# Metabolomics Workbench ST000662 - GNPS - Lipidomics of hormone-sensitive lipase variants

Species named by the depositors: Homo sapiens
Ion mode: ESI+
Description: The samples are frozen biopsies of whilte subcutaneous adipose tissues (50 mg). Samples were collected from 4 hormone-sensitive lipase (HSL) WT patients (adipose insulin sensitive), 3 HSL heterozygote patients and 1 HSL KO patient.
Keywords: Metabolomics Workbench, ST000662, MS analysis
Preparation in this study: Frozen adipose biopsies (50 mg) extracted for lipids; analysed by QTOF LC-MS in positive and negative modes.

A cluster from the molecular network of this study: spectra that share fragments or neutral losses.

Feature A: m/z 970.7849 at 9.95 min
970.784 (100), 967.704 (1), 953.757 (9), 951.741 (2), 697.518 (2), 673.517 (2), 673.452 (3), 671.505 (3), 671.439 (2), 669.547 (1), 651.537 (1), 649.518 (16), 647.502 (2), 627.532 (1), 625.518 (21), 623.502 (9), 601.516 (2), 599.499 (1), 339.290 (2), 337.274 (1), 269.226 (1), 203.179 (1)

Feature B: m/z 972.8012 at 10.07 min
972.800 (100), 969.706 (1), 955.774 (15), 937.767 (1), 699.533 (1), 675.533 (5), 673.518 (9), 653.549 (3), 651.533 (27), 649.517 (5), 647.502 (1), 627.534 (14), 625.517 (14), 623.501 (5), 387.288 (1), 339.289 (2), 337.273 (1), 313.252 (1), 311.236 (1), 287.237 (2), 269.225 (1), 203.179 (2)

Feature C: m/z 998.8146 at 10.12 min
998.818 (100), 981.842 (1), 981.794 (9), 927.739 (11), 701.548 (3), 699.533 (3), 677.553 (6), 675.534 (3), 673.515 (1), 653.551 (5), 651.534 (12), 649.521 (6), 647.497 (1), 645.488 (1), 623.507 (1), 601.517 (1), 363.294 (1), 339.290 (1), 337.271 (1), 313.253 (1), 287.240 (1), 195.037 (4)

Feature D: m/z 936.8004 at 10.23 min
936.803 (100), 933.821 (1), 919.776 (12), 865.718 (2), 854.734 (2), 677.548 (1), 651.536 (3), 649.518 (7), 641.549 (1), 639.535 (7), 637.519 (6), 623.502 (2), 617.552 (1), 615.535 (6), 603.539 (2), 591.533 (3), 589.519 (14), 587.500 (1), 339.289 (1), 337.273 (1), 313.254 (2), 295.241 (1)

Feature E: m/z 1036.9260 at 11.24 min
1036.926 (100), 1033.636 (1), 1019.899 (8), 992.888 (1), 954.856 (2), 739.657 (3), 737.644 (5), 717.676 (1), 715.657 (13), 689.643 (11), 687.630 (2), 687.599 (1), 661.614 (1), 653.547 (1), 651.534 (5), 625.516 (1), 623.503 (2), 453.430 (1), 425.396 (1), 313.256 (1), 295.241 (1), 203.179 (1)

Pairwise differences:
B = A +H2 (2.016)
B = D +C3 (36.001)
E = D +C7H16 (100.126)
C = D +C5H2 (62.014)

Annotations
A: Level 3: TG 60:11 | C63H100O6 | [M+NH4]+. Only the total of carbons and double bonds is known.
B: Main product ions: 955.774 C63H103O6+, 651.533 C43H71O4+, 627.534 C41H71O4+. Lipid: TG 60:10 (C63H102O6, [M+NH4]+).
D: Fragment formulas: 919.776 C60H103O6+, 649.518 C43H69O4+, 639.535 C42H71O4+, 637.519 C42H69O4+, 615.535 C40H71O4+, 589.519 C38H69O4+. Level 3: TG 57:7 | C60H102O6 | [M+NH4]+.
E: Fragments: 1019.899 C67H119O6+, 739.657 C49H87O4+, 737.644 C49H85O4+, 715.657 C47H87O4+, 689.643 C45H85O4+, 651.534 C43H71O4+. Ion C67H122NO6+, likely [M+NH4]+ of C67H118O6; structure open. Likely class: Glycerolipids.
C: Level 3: TG 62:11 | C65H104O6 | [M+NH4]+. Sum composition; the individual chains are not resolved.
